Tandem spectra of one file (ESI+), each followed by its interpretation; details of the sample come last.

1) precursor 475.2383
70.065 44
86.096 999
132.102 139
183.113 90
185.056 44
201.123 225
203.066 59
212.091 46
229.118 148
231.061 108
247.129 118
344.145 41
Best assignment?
Ion C20H35N4O9+, likely [M+H]+ of C20H34N4O9; structure open. Class: Polypeptides. Confidence 0.96. Elutes at 178 s.
Annotated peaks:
70.065 C4H8N+
86.096 C5H12N+
132.102 C6H14NO2+
183.113 C9H15N2O2+
185.056 C7H9N2O4+
201.123 C9H17N2O3+
203.066 C7H11N2O5+
212.091 C10H14NO4+
229.118 C10H17N2O4+
231.061 C8H11N2O6+
247.129 C10H19N2O5+
344.145 C14H22N3O7+ (loss of C6H13NO2)

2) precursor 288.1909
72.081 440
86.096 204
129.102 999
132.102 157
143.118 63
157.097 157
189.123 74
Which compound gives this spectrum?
Ion C13H26N3O4+, likely [M+H]+ of C13H25N3O4; structure open. Class: Carboxylic acids and derivatives. Confidence 1.00. Elutes at 179 s.
Candidates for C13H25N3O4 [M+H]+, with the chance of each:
Gly-Val-Leu, CC(C)CC(NC(=O)C(NC(=O)CN)C(C)C)C(=O)O (32%)
Gly-Val-Ile, CCC(C)C(NC(=O)C(NC(=O)CN)C(C)C)C(=O)O (7%)
none of these (61%)
Annotated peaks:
72.081 C4H10N+
86.096 C5H12N+
129.102 C6H13N2O+ (loss of C7H13NO3)
132.102 C6H14NO2+ (loss of C7H12N2O2)
143.118 C7H15N2O+ (loss of C6H11NO3)
157.097 C7H13N2O2+ (loss of C6H13NO2)
189.123 C8H17N2O3+ (loss of C5H9NO)

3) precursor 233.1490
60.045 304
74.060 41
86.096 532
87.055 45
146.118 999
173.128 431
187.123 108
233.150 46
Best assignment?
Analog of Ser-Ile (CCC(C)C(NC(=O)C(N)CO)C(=O)O); mass difference +14.0157, +CH2. That gives C10H20N2O4 ([M+H]+). Suggests one more CH2 (methylated form or homolog). The scaffold is a hypothesis. Elutes at 179 s.
Annotated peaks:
60.045 C2H6NO+ (loss of C8H15NO3)
74.060 C3H8NO+ (loss of C7H13NO3)
86.096 C5H12N+ (loss of C5H9NO4)
87.055 C3H7N2O+ (loss of C7H14O3)
146.118 C7H16NO2+ (loss of C3H5NO2)
173.128 C8H17N2O2+ (loss of C2H4O2)
233.150 C10H21N2O4+ (precursor)

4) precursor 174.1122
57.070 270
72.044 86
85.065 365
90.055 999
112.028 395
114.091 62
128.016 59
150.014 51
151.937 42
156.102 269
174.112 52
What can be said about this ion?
Ion C8H16NO3+, likely [M+H]+ of C8H15NO3; structure open. Class: Carboxylic acids and derivatives. Confidence 0.94. Elutes at 181 s.
Candidates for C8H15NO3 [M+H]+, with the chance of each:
isovalerylalanine, CC(C)CC(=O)NC(C)C(=O)O (12%)
2-(pentanoylamino)propanoic acid, CCCCC(=O)NC(C)C(=O)O (in silico) (3%)
none of these (85%)
Annotated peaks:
57.070 C4H9+ (loss of C4H7NO3)
72.044 C3H6NO+ (loss of C5H10O2)
85.065 C5H9O+ (loss of C3H7NO2)
90.055 C3H8NO2+ (loss of C5H8O)
114.091 C6H12NO+ (loss of C2H4O2)
156.102 C8H14NO2+ (loss of H2O)
174.112 C8H16NO3+ (precursor)

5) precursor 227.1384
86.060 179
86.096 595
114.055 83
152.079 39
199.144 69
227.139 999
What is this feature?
Ion C11H19N2O3+, likely [M+H]+ of C11H18N2O3; structure open. Class: Carboxylic acids and derivatives. Confidence 0.95. Elutes at 182 s.
Candidates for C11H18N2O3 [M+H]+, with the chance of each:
CC(C)CC1NC(=O)C2C(O)CCN2C1=O (26%)
cyclo(L-Leu-L-4-Hyp), CC(C)CC1NC(=O)C2CC(O)CN2C1=O (15%)
CCC(C)C1NC(=O)C2CC(O)CN2C1=O (6%)
CCC(C)C1NC(=O)C2C(O)CCN2C1=O (5%)
CC(C)CC1N=C(O)C2CCC(O)N2C1=O (5%)
none of these (43%)
Annotated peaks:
86.060 C4H8NO+ (loss of C7H11NO2)
86.096 C5H12N+ (loss of C6H7NO3)
114.055 C5H8NO2+ (loss of C6H11NO)
199.144 C10H19N2O2+ (loss of CO)
227.139 C11H19N2O3+ (precursor)

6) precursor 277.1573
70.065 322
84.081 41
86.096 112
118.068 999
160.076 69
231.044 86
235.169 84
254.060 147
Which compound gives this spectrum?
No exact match. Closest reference: Met-Leu, CSCCC(N)C(=O)NC(CC(C)C)C(=O)O ([M+H]+ 263.1424), shifted by +14.0157 (+CH2). That gives C12H24N2O3S ([M+H]+). The link is tentative. Elutes at 183 s.
Annotated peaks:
70.065 C4H8N+
84.081 C5H10N+ (loss of C7H15NO3S)
86.096 C5H12N+ (loss of C7H13NO3S)
118.068 C5H12NS+ (loss of C7H13NO3)

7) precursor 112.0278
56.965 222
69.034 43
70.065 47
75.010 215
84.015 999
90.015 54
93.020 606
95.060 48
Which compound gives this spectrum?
Unknown. Elutes at 184 s.

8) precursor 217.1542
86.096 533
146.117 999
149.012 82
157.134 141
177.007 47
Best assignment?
Ion C10H21N2O3+, likely [M+H]+ of C10H20N2O3; structure open. Class: Carboxylic acids and derivatives. Confidence 0.98. Elutes at 185 s.
Annotated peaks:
86.096 C5H12N+ (loss of C5H9NO3)
146.117 C7H16NO2+ (loss of C3H5NO)
157.134 C8H17N2O+ (loss of C2H4O2)

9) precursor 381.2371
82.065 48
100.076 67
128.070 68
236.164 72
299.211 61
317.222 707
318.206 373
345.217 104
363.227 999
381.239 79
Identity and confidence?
Ion C20H33N2O5+, likely [M+H]+ of C20H32N2O5; structure open. Class: Carboxylic acids and derivatives. Confidence 0.71. Elutes at 188 s.
Annotated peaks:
82.065 C5H8N+
100.076 C5H10NO+
128.070 C6H10NO2+
236.164 C14H22NO2+ (loss of C6H11NO3)
299.211 C19H27N2O+ (loss of CH6O4)
317.222 C19H29N2O2+ (loss of CH2O2 + H2O)
318.206 C19H28NO3+ (loss of CH5NO2)
345.217 C20H29N2O3+ (loss of 2 H2O)
363.227 C20H31N2O4+ (loss of H2O)
381.239 C20H33N2O5+ (precursor)

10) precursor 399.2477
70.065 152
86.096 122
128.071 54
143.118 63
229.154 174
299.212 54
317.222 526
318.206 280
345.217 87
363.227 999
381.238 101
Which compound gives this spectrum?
Ion C20H35N2O6+, likely [M+H]+ of C20H34N2O6; structure open. Confidence 0.93. Elutes at 188 s.
Annotated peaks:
70.065 C4H8N+
86.096 C5H12N+
128.071 C6H10NO2+
143.118 C7H15N2O+
229.154 C11H21N2O3+ (loss of C9H14O3)
299.212 C19H27N2O+ (loss of CH8O5)
317.222 C19H29N2O2+ (loss of CH6O4)
318.206 C19H28NO3+ (loss of CH7NO3)
345.217 C20H29N2O3+ (loss of 3 H2O)
363.227 C20H31N2O4+ (loss of 2 H2O)
381.238 C20H33N2O5+ (loss of H2O)

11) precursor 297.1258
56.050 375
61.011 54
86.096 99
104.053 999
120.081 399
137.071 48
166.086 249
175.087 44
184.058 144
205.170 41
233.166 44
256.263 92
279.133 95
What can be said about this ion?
Formula C14H20N2O3S, ion [M+H]+. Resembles H-Met-Phe-OH (CSCCC(N)C(=O)NC(Cc1ccccc1)C(=O)O) but not peak for peak; possibly an isomer. Class: Organic acids and derivatives > Carboxylic acids and derivatives. Elutes at 190 s.
Annotated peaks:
56.050 C3H6N+
61.011 C2H5S+
86.096 C5H12N+
104.053 C4H10NS+ (loss of C10H11NO3)
120.081 C8H10N+ (loss of C6H11NO3S)
166.086 C9H12NO2+ (loss of C5H9NOS)
175.087 C10H11N2O+ (loss of C4H10O2S)

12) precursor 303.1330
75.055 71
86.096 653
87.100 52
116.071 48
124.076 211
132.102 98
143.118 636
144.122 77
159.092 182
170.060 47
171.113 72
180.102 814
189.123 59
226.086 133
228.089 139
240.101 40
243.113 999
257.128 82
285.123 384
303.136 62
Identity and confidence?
Ion C16H19N2O4+, likely [M+H]+ of C16H18N2O4; structure open. Confidence 0.94. Elutes at 191 s.
Candidates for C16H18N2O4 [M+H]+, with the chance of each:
C=CC1=C(C)C(=O)NC1=CC1=C(C)C(CCC(=O)O)C(=O)N1 (10%)
C=CC1=C(C)C(=CC2=C(C)C(CCC(=O)O)C(=O)N2)NC1=O (7%)
none of these (83%)
Annotated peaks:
75.055 C2H7N2O+
86.096 C5H12N+
116.071 C5H10NO2+ (loss of C11H9NO2)
124.076 C7H10NO+ (loss of C9H9NO3)
132.102 C6H14NO2+ (loss of C10H5NO2)
159.092 C10H11N2+ (loss of C6H8O4)
170.060 C11H8NO+ (loss of C5H11NO3)
171.113 C8H15N2O2+ (loss of C8H4O2)
180.102 C10H14NO2+ (loss of C6H5NO2)
226.086 C14H12NO2+ (loss of C2H7NO2)
228.089 C13H12N2O2+•
240.101 C15H14NO2+ (loss of CH5NO2)
243.113 C14H15N2O2+ (loss of C2H4O2)
257.128 C15H17N2O2+ (loss of CH2O2)
285.123 C16H17N2O3+ (loss of H2O)
303.136 C16H19N2O4+ (precursor)

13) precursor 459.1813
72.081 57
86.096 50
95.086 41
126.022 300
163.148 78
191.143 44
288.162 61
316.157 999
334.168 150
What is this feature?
Ion C17H35N2O8S2+, likely [M+H]+ of C17H34N2O8S2; structure open. Confidence 0.91. Elutes at 195 s.
Candidates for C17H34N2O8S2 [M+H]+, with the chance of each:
O=C(CCCCCCCCCCCC(=O)NCCS(=O)(=O)O)NCCS(=O)(=O)O (in silico) (20%)
none of these (80%)
Annotated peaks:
72.081 C4H10N+
86.096 C5H12N+
95.086 C7H11+
126.022 C2H8NO3S+
163.148 C12H19+
191.143 C13H19O+
288.162 C14H26NO3S+ (loss of C3H9NO5S)
316.157 C15H26NO4S+ (loss of C2H9NO4S)
334.168 C15H28NO5S+ (loss of C2H7NO3S)

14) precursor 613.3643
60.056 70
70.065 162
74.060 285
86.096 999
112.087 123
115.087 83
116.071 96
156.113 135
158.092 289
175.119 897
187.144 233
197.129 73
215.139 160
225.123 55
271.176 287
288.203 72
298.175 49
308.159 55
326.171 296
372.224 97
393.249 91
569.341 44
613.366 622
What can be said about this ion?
Ion C27H49N8O8+, likely [M+H]+ of C27H48N8O8; structure open. Class: Polypeptides. Confidence 0.93. Elutes at 196 s.
Annotated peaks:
70.065 C4H8N+
74.060 C3H8NO+
86.096 C5H12N+
112.087 C5H10N3+
115.087 C5H11N2O+
116.071 C5H10NO2+
156.113 C7H14N3O+
158.092 C6H12N3O2+
175.119 C6H15N4O2+
187.144 C9H19N2O2+
197.129 C10H17N2O2+
215.139 C10H19N2O3+
225.123 C11H17N2O3+
271.176 C12H23N4O3+
288.203 C12H26N5O3+
326.171 C15H24N3O5+
372.224 C16H30N5O5+
569.341 C25H45N8O7+ (loss of C2H4O)
613.366 C27H49N8O8+ (precursor)

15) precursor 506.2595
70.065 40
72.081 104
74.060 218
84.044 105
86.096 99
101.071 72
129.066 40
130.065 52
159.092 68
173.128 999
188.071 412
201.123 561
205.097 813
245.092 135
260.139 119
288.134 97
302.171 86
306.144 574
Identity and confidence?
Ion C24H36N5O7+, likely [M+H]+ of C24H35N5O7; structure open. Confidence 0.99. Elutes at 197 s.
Candidates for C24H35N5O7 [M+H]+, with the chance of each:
CC(C)C(NC(=O)C(N)C(C)O)C(=O)NC(C(=O)NC(Cc1c[nH]c2ccccc12)C(=O)O)C(C)O (in silico) (19%)
none of these (81%)
Annotated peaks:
70.065 C4H8N+
72.081 C4H10N+
74.060 C3H8NO+
84.044 C4H6NO+
86.096 C5H12N+
101.071 C4H9N2O+
129.066 C5H9N2O2+
130.065 C9H8N+
159.092 C10H11N2+
173.128 C8H17N2O2+
188.071 C11H10NO2+
201.123 C9H17N2O3+
205.097 C11H13N2O2+
245.092 C13H13N2O3+
260.139 C14H18N3O2+
288.134 C15H18N3O3+
302.171 C13H24N3O5+
306.144 C15H20N3O4+

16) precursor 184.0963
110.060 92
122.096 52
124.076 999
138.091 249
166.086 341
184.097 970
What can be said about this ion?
Ion C9H14NO3+, likely [M+H]+ of C9H13NO3; structure open. Confidence 0.92. Elutes at 199 s.
Candidates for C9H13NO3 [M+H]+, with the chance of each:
CC1(C)OC(=O)C2C(=O)NCCC21 (7%)
O=C(O)CC12CCCN1C(=O)CC2 (in silico) (4%)
none of these (89%)
Annotated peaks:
110.060 C6H8NO+ (loss of C3H6O2)
122.096 C8H12N+ (loss of CH2O3)
124.076 C7H10NO+ (loss of C2H4O2)
138.091 C8H12NO+ (loss of CH2O2)
166.086 C9H12NO2+ (loss of H2O)
184.097 C9H14NO3+ (precursor)

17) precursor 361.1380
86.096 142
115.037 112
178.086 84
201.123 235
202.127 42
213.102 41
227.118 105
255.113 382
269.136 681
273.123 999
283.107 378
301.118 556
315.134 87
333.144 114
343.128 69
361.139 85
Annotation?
Ion C18H21N2O6+, likely [M+H]+ of C18H20N2O6; structure open. Confidence 0.92. Elutes at 200 s.
Candidates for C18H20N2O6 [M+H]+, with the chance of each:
CC1=C(CCC(=O)O)C(=Cc2[nH]c(C=O)c(C)c2CCC(=O)O)NC1=O (in silico) (9%)
Cc1c(-c2[nH]c(C=O)c(CCC(=O)O)c2C)[nH]c(C=O)c1CCC(=O)O (in silico) (3%)
Cc1c(C=O)[nH]c(-c2[nH]c(C=O)c(C)c2CCC(=O)O)c1CCC(=O)O (in silico) (3%)
none of these (85%)
Annotated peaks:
86.096 C5H12N+
178.086 C10H12NO2+ (loss of C8H9NO4)
213.102 C13H13N2O+ (loss of C5H8O5)
227.118 C14H15N2O+ (loss of C4H6O5)
255.113 C15H15N2O2+ (loss of C3H6O4)
273.123 C15H17N2O3+ (loss of C3H4O3)
283.107 C16H15N2O3+ (loss of C2H6O3)
301.118 C16H17N2O4+ (loss of C2H4O2)
315.134 C17H19N2O4+ (loss of CH2O2)
333.144 C17H21N2O5+ (loss of CO)
343.128 C18H19N2O5+ (loss of H2O)
361.139 C18H21N2O6+ (precursor)

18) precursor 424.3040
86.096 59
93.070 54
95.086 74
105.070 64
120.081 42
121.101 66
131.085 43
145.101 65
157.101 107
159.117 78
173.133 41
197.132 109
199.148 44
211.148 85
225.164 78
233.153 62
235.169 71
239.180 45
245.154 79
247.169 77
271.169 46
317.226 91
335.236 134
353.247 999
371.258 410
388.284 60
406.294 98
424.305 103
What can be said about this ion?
Ion formula C24H42NO5+; adduct and structure open. Class: Steroids and steroid derivatives. Confidence 0.99. Elutes at 204 s.
Annotated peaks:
86.096 C5H12N+
93.070 C7H9+
95.086 C7H11+
105.070 C8H9+
120.081 C8H10N+
121.101 C9H13+
131.085 C10H11+
145.101 C11H13+
157.101 C12H13+
159.117 C12H15+
173.133 C13H17+
197.132 C15H17+
199.148 C15H19+
211.148 C16H19+
225.164 C17H21+ (loss of C7H21NO5)
233.153 C15H21O2+ (loss of C9H21NO3)
235.169 C15H23O2+ (loss of C9H19NO3)
247.169 C16H23O2+ (loss of C8H19NO3)
335.236 C24H31O+ (loss of H11NO4)
353.247 C24H33O2+ (loss of H9NO3)
371.258 C24H35O3+ (loss of 2 H2O + NH3)
388.284 C24H38NO3+ (loss of 2 H2O)
406.294 C24H40NO4+ (loss of H2O)
424.305 C24H42NO5+ (precursor)

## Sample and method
Source: Panthera tigris
Mass spectrometer: Q Exactive
Sample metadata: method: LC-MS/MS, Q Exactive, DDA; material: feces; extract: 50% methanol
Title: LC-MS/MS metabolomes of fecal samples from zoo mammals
